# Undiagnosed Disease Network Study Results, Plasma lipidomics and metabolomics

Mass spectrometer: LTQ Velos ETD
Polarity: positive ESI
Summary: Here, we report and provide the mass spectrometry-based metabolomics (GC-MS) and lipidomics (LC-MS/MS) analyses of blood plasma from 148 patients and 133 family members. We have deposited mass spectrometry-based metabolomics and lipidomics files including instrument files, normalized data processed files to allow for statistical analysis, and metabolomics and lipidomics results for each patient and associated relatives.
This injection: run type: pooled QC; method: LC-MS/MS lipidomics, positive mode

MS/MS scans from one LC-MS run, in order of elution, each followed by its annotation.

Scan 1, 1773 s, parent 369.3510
STRONG [> 10 %] | 147.1170 [C11H15+]	161.1325 [C12H17+]	369.3519 [C27H45+ (precursor)]
WEAK [≤ 10 %] | 95.0853 [C7H11+]	109.1011 [C8H13+]	135.1169 [C10H15+]	149.1325 [C11H17+]	175.1482 [C13H19+]	189.1638 [C14H21+]	215.1797 [C16H23+]	243.2108 [C18H27+]	257.2267 [C19H29+]	259.2422 [C19H31+]	287.2736 [C21H35+ (C6H10 lost)]
What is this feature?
Ion formula C27H45+; adduct and structure open. Class: Steroids and steroid derivatives. Estimated probability 1.00.

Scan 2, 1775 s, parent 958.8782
STRONG [> 10 %] | 95.0853 [C7H11+]	97.1009 [C7H13+]	109.1011 [C8H13+]	121.1011 [C9H13+]	123.1169 [C9H15+]	263.2372 [C18H31O+]	265.2526 [C18H33O+]	309.2792 [C20H37O2+]	601.5189 [C39H69O4+]	602.5226	659.5966 [C43H79O4+]	660.6008	661.6131 [C43H81O4+]	662.6172
Identity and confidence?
Level 3: TG 58:3 | C61H112O6 | [M+NH4]+.

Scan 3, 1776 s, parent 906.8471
STRONG [> 10 %] | 95.0853 [C7H11+]	577.5192 [C37H69O4+]	605.5508 [C39H73O4+]	607.5661 [C39H75O4+]	633.5821 [C41H77O4+]
WEAK [≤ 10 %] | 97.1010 [C7H13+]	109.1011 [C8H13+]	111.1167 [C8H15+]	123.1169 [C9H15+]	135.1169 [C10H15+]	265.2526 [C18H33O+]	267.2684 [C18H35O+]	283.2634 [C18H35O2+]	311.2945
What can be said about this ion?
triacylglycerol; TG 54:1; C57H108O6; [M+NH4]+.

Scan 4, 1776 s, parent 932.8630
STRONG [> 10 %] | 95.0853 [C7H11+]	97.1009 [C7H13+]	109.1011 [C8H13+]	265.2526 [C18H33O+]	575.5038 [C37H67O4+]	603.5348 [C39H71O4+]	605.5515 [C39H73O4+]	631.5661 [C41H75O4+]	633.5818 [C41H77O4+]	635.5977 [C41H79O4+]	659.5974 [C43H79O4+]
WEAK [≤ 10 %] | 121.1012 [C9H13+]	123.1169 [C9H15+]	135.1170 [C10H15+]
What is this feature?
[M+NH4]+ of TG 56:2, C59H110O6 (rule-based lipid annotation).

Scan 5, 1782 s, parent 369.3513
STRONG [> 10 %] | 135.1169 [C10H15+]	147.1169 [C11H15+]	161.1325 [C12H17+]	369.3518 [C27H45+ (precursor)]
WEAK [≤ 10 %] | 95.0853 [C7H11+]	109.1011 [C8H13+]	149.1325 [C11H17+]	175.1482 [C13H19+]	189.1638 [C14H21+]	203.1797 [C15H23+]	215.1796 [C16H23+]	243.2106 [C18H27+]	257.2264 [C19H29+]	259.2422 [C19H31+]
What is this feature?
Ion formula C27H45+; adduct and structure open. Class: Steroids and steroid derivatives. Estimated probability 1.00.

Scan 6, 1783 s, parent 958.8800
STRONG [> 10 %] | 601.5193 [C39H69O4+]	659.5973 [C43H79O4+]	661.6137 [C43H81O4+]
WEAK [≤ 10 %] | 95.0853 [C7H11+]	109.1012 [C8H13+]	121.1012 [C9H13+]	123.1169 [C9H15+]	135.1169 [C10H15+]	263.2372 [C18H31O+]	265.2527 [C18H33O+]	309.2788 [C20H37O2+]	397.3679 [C25H49O3+]	573.4878	603.5335 [C39H71O4+]
Best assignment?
Level 3: TG 58:3 | C61H112O6 | [M+NH4]+.

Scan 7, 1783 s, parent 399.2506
STRONG [> 10 %] | 98.9840	101.0959	143.0105 [C2H8O5P+]	199.0731 [C6H16O5P+]	299.1618 [C12H28O6P+]
WEAK [≤ 10 %] | 111.0440	124.9998 [C2H6O4P+]	243.0994 [C8H20O6P+]	267.1198	296.2947	309.2792	310.3084	353.3199
What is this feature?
Level 3: C18H39O7P | [M+H]+ | Tri(butoxyethyl)phosphate or isomer | CCCCOCCOP(=O)(OCCOCCCC)OCCOCCCC

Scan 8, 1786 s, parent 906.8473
STRONG [> 10 %] | 283.2634 [C18H35O2+]	311.2945 [C20H39O2+]	605.5506 [C39H73O4+]	607.5657 [C39H75O4+]
WEAK [≤ 10 %] | 95.0853 [C7H11+]	97.1009 [C7H13+]	109.1011 [C8H13+]	123.1169 [C9H15+]	255.2320 [C16H31O2+]	265.2525 [C18H33O+]	341.3055 [C21H41O3+]	577.5187 [C37H69O4+]	633.5821 [C41H77O4+]	906.8573 [C57H112NO6+ (precursor)]
What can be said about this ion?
Lipid: TG 54:1 (C57H108O6, [M+NH4]+).

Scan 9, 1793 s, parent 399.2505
STRONG [> 10 %] | 101.0959 [C6H13O+]	143.0104 [C2H8O5P+]	199.0730 [C6H16O5P+]	299.1619 [C12H28O6P+]
WEAK [≤ 10 %] | 98.9840 [H4O4P+]	111.0440	124.9998 [C2H6O4P+]	243.0992 [C8H20O6P+]	296.2947	353.3212
Identity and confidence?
C18H39O7P, [M+H]+: Tri(butoxyethyl)phosphate or an isomer (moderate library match). C(COCCCC)OP(=O)(OCCOCCCC)OCCOCCCC. Compound class: Organic acids and derivatives > Organic phosphoric acids and derivatives.

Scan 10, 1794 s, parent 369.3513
STRONG [> 10 %] | 147.1170 [C11H15+]	161.1326 [C12H17+]	369.3518 [C27H45+ (precursor)]
WEAK [≤ 10 %] | 95.0852 [C7H11+]	109.1011 [C8H13+]	135.1169 [C10H15+]	149.1325 [C11H17+]	175.1481 [C13H19+]	215.1795 [C16H23+]	243.2105 [C18H27+]	257.2263 [C19H29+]	259.2422 [C19H31+]	287.2733 [C21H35+ (C6H10 lost)]	327.0776
Which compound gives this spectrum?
Ion formula C27H45+; adduct and structure open. Class: Steroids and steroid derivatives. Estimated probability 1.00.

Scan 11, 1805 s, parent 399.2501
STRONG [> 10 %] | 101.0959 [C6H13O+]	143.0104 [C2H8O5P+]	199.0731 [C6H16O5P+]	299.1620 [C12H28O6P+]
WEAK [≤ 10 %] | 98.9840 [H4O4P+]	124.9999 [C2H6O4P+]	243.0990 [C8H20O6P+]	296.2946
Best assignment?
Level 3: C18H39O7P | [M+H]+ | Tri(butoxyethyl)phosphate or isomer | CCCCOCCOP(=O)(OCCOCCCC)OCCOCCCC. Belongs to Organic phosphoric acids and derivatives.

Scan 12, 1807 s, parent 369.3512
STRONG [> 10 %] | 147.1171 [C11H15+]	369.3522 [C27H45+ (precursor)]
WEAK [≤ 10 %] | 95.0854 [C7H11+]	109.1011 [C8H13+]	135.1170 [C10H15+]	149.1326 [C11H17+]	161.1327 [C12H17+]	175.1482 [C13H19+]	203.1797 [C15H23+]	215.1798 [C16H23+]	243.2111 [C18H27+]	257.2266 [C19H29+]	259.2423 [C19H31+]	327.0785
Annotation?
Ion formula C27H45+; adduct and structure open. Class: Steroids and steroid derivatives. Estimated probability 1.00.

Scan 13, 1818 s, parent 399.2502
STRONG [> 10 %] | 98.9840	101.0959	143.0105 [C2H8O5P+]	199.0731 [C6H16O5P+]	299.1620 [C12H28O6P+]
WEAK [≤ 10 %] | 111.0439	124.9999 [C2H6O4P+]	243.0996 [C8H20O6P+]	267.1209	296.2949	309.2791	310.3074	353.3215
Identity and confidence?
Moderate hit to Tri(butoxyethyl)phosphate, CCCCOCCOP(=O)(OCCOCCCC)OCCOCCCC; C18H39O7P as [M+H]+. The formula is firmer than the structure.

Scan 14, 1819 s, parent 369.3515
STRONG [> 10 %] | 147.1171 [C11H15+]	161.1327 [C12H17+]	369.3521 [C27H45+ (precursor)]
WEAK [≤ 10 %] | 95.0854 [C7H11+]	109.1012 [C8H13+]	135.1171 [C10H15+]	149.1327 [C11H17+]	175.1484 [C13H19+]	189.1641 [C14H21+]	203.1800 [C15H23+]	215.1799 [C16H23+]	243.2111 [C18H27+]	257.2269 [C19H29+]	259.2424 [C19H31+]
Identity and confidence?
Ion formula C27H45+; adduct and structure open. Class: Steroids and steroid derivatives. Estimated probability 1.00.

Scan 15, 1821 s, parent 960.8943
STRONG [> 10 %] | 603.6230	661.6860 [C45H89O2+]	943.9656
WEAK [≤ 10 %] | 575.5850	577.5889	659.8066	662.3514	663.6385	687.6898	925.8497
Identity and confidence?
Ion C61H118NO6+, likely [M+NH4]+ of C61H114O6; structure open. Class: Glycerolipids. Estimated probability 0.97.

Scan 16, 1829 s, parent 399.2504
STRONG [> 10 %] | 98.9840	101.0959	143.0105 [C2H8O5P+]	199.0732 [C6H16O5P+]	299.1622 [C12H28O6P+]
WEAK [≤ 10 %] | 111.0442	123.0418	124.9998 [C2H6O4P+]	129.0548	243.0998 [C8H20O6P+]	296.2951	309.2796	310.3087	353.3198
What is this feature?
C18H39O7P, [M+H]+: Tri(butoxyethyl)phosphate or an isomer (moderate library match). CCCCOCCOP(=O)(OCCOCCCC)OCCOCCCC. Class: Organic acids and derivatives / Organic phosphoric acids and derivatives.

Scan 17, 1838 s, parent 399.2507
STRONG [> 10 %] | 101.0959 [C6H13O+]	143.0104 [C2H8O5P+]	199.0731 [C6H16O5P+]	299.1621 [C12H28O6P+]
WEAK [≤ 10 %] | 98.9840 [H4O4P+]	111.0440	125.0000 [C2H6O4P+]	129.0549	243.0994 [C8H20O6P+]	296.2952
Best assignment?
Tentative: Tri(butoxyethyl)phosphate (C18H39O7P, [M+H]+), CCCCOCCOP(=O)(OCCOCCCC)OCCOCCCC, or a close isomer. (Organic acids and derivatives / Organic phosphoric acids and derivatives)

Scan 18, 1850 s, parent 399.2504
STRONG [> 10 %] | 101.0958 [C6H13O+]	143.0104 [C2H8O5P+]	199.0730 [C6H16O5P+]	299.1618 [C12H28O6P+]
WEAK [≤ 10 %] | 98.9840 [H4O4P+]	111.0439	124.9997 [C2H6O4P+]	243.0994 [C8H20O6P+]	296.2950	353.3204
Best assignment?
Level 3: C18H39O7P | [M+H]+ | Tri(butoxyethyl)phosphate or isomer | CCCCOCCOP(=O)(OCCOCCCC)OCCOCCCC

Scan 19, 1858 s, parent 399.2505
STRONG [> 10 %] | 101.0959 [C6H13O+]	143.0104 [C2H8O5P+]	199.0731 [C6H16O5P+]	299.1620 [C12H28O6P+]
WEAK [≤ 10 %] | 98.9840 [H4O4P+]	111.0439	124.9999 [C2H6O4P+]	243.0992 [C8H20O6P+]	296.2949	353.3205
Which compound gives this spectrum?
C18H39O7P, [M+H]+: Tri(butoxyethyl)phosphate or an isomer (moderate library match). CCCCOCCOP(=O)(OCCOCCCC)OCCOCCCC

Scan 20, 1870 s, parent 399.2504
STRONG [> 10 %] | 101.0959 [C6H13O+]	143.0104 [C2H8O5P+]	199.0730 [C6H16O5P+]	299.1620 [C12H28O6P+]
WEAK [≤ 10 %] | 98.9840 [H4O4P+]	111.0439	124.9998 [C2H6O4P+]	129.0548	243.0994 [C8H20O6P+]	296.2945
What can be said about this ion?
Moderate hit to Tri(butoxyethyl)phosphate, C(C)CCOCCOP(=O)(OCCOCCCC)OCCOCCCC; C18H39O7P as [M+H]+. The formula is firmer than the structure.

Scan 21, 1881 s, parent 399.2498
STRONG [> 10 %] | 101.0959 [C6H13O+]	143.0104 [C2H8O5P+]	199.0730 [C6H16O5P+]	299.1620 [C12H28O6P+]
WEAK [≤ 10 %] | 98.9840 [H4O4P+]	111.0442	124.9997 [C2H6O4P+]	243.0995 [C8H20O6P+]	296.2949
Which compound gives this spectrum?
C18H39O7P, [M+H]+: Tri(butoxyethyl)phosphate or an isomer (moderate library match). CCCCOCCOP(=O)(OCCOCCCC)OCCOCCCC

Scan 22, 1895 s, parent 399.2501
STRONG [> 10 %] | 101.0959 [C6H13O+]	143.0104 [C2H8O5P+]	199.0730 [C6H16O5P+]	299.1620 [C12H28O6P+]
WEAK [≤ 10 %] | 98.9840 [H4O4P+]	111.0439	124.9998 [C2H6O4P+]	243.0994 [C8H20O6P+]	296.2948	353.3198
Which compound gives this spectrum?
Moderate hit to Tri(butoxyethyl)phosphate, CCCCOCCOP(=O)(OCCOCCCC)OCCOCCCC; C18H39O7P as [M+H]+. The formula is firmer than the structure.

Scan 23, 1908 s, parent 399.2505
STRONG [> 10 %] | 101.0959 [C6H13O+]	143.0104 [C2H8O5P+]	199.0730 [C6H16O5P+]	299.1620 [C12H28O6P+]
WEAK [≤ 10 %] | 98.9840 [H4O4P+]	111.0440	124.9999 [C2H6O4P+]	243.0996 [C8H20O6P+]	296.2947
What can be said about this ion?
C18H39O7P, [M+H]+: Tri(butoxyethyl)phosphate or an isomer (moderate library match). CCCCOCCOP(=O)(OCCOCCCC)OCCOCCCC

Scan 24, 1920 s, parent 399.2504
STRONG [> 10 %] | 101.0959 [C6H13O+]	143.0104 [C2H8O5P+]	199.0730 [C6H16O5P+]	299.1620 [C12H28O6P+]
WEAK [≤ 10 %] | 98.9840 [H4O4P+]	111.0440	124.9999 [C2H6O4P+]	129.0545	243.0995 [C8H20O6P+]	296.2950	353.3200
Identity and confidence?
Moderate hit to Tri(butoxyethyl)phosphate, CCCCOCCOP(=O)(OCCOCCCC)OCCOCCCC; C18H39O7P as [M+H]+. The formula is firmer than the structure.

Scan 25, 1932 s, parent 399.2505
STRONG [> 10 %] | 101.0959 [C6H13O+]	143.0104 [C2H8O5P+]	199.0730 [C6H16O5P+]	299.1619 [C12H28O6P+]
WEAK [≤ 10 %] | 98.9840 [H4O4P+]	111.0440	124.9999 [C2H6O4P+]	243.0993 [C8H20O6P+]	296.2948	353.3203
What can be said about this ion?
C18H39O7P, [M+H]+: Tri(butoxyethyl)phosphate or an isomer (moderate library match). CCCCOCCOP(=O)(OCCOCCCC)OCCOCCCC. Compound class: Organic phosphoric acids and derivatives.

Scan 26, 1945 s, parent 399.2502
STRONG [> 10 %] | 101.0958 [C6H13O+]	143.0104 [C2H8O5P+]	199.0730 [C6H16O5P+]	299.1619 [C12H28O6P+]
WEAK [≤ 10 %] | 98.9840 [H4O4P+]	111.0438	124.9997 [C2H6O4P+]	129.0543	243.0992 [C8H20O6P+]	296.2949
Identity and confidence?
C18H39O7P, [M+H]+: Tri(butoxyethyl)phosphate or an isomer (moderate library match). O(CCOCCCC)P(=O)(OCCOCCCC)OCCOCCCC. Class: Organic phosphoric acids and derivatives.

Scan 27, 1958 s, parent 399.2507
STRONG [> 10 %] | 101.0958	143.0104 [C2H8O5P+]	199.0730 [C6H16O5P+]	299.1619 [C12H28O6P+]
WEAK [≤ 10 %] | 98.9840	111.0439	124.9999 [C2H6O4P+]	243.0994 [C8H20O6P+]	296.2947
Annotation?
Tentative: Tri(butoxyethyl)phosphate (C18H39O7P, [M+H]+), O(CCOCCCC)P(=O)(OCCOCCCC)OCCOCCCC, or a close isomer.

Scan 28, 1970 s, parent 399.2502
STRONG [> 10 %] | 101.0959 [C6H13O+]	143.0103 [C2H8O5P+]	199.0729 [C6H16O5P+]	299.1617 [C12H28O6P+]
WEAK [≤ 10 %] | 98.9840 [H4O4P+]	111.0440	124.9997 [C2H6O4P+]	243.0994 [C8H20O6P+]	296.2949	353.3191
Which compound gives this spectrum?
Formula C18H39O7P, ion [M+H]+. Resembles Tri(butoxyethyl)phosphate (CCCCOCCOP(=O)(OCCOCCCC)OCCOCCCC) but not peak for peak; possibly an isomer.

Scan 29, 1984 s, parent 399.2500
STRONG [> 10 %] | 101.0959 [C6H13O+]	143.0104 [C2H8O5P+]	199.0731 [C6H16O5P+]	299.1621 [C12H28O6P+]
WEAK [≤ 10 %] | 98.9840 [H4O4P+]	111.0441	124.9999 [C2H6O4P+]	243.0995 [C8H20O6P+]	296.2950
What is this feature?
[M+H]+ of C18H39O7P. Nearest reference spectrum Tri(butoxyethyl)phosphate, CCCCOCCOP(=O)(OCCOCCCC)OCCOCCCC; the fit is partial, so an isomer is as likely. Compound class: Organic acids and derivatives > Organic phosphoric acids and derivatives.

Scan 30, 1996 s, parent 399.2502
STRONG [> 10 %] | 101.0959 [C6H13O+]	143.0104 [C2H8O5P+]	199.0730 [C6H16O5P+]	299.1620 [C12H28O6P+]
WEAK [≤ 10 %] | 98.9840 [H4O4P+]	111.0441	124.9999 [C2H6O4P+]	243.0994 [C8H20O6P+]	296.2947	353.3209
Identity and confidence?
Level 3: C18H39O7P | [M+H]+ | Tri(butoxyethyl)phosphate or isomer | CCCCOCCOP(=O)(OCCOCCCC)OCCOCCCC

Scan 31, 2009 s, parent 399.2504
STRONG [> 10 %] | 101.0959 [C6H13O+]	143.0105 [C2H8O5P+]	199.0731 [C6H16O5P+]	299.1620 [C12H28O6P+]
WEAK [≤ 10 %] | 98.9840 [H4O4P+]	111.0440	124.9999 [C2H6O4P+]	129.0547	243.0994 [C8H20O6P+]	296.2950
Which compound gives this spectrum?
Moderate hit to Tri(butoxyethyl)phosphate, CCCCOCCOP(=O)(OCCOCCCC)OCCOCCCC; C18H39O7P as [M+H]+. The formula is firmer than the structure.

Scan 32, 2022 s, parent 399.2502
STRONG [> 10 %] | 101.0959 [C6H13O+]	143.0104 [C2H8O5P+]	199.0730 [C6H16O5P+]	299.1618 [C12H28O6P+]
WEAK [≤ 10 %] | 98.9840 [H4O4P+]	111.0440	124.9999 [C2H6O4P+]	243.0995 [C8H20O6P+]	296.2949	353.3196
What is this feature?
Level 3: C18H39O7P | [M+H]+ | Tri(butoxyethyl)phosphate or isomer | CCCCOCCOP(=O)(OCCOCCCC)OCCOCCCC. (Organic acids and derivatives / Organic phosphoric acids and derivatives)

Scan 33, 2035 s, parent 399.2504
STRONG [> 10 %] | 101.0959 [C6H13O+]	143.0105 [C2H8O5P+]	199.0732 [C6H16O5P+]	299.1621 [C12H28O6P+]
WEAK [≤ 10 %] | 98.9841 [H4O4P+]	111.0441	125.0000 [C2H6O4P+]	129.0547	243.0993 [C8H20O6P+]	296.2952	353.3211
What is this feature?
Level 3: C18H39O7P | [M+H]+ | Tri(butoxyethyl)phosphate or isomer | O(CCCC)CCOP(=O)(OCCOCCCC)OCCOCCCC. Compound class: Organic acids and derivatives > Organic phosphoric acids and derivatives.
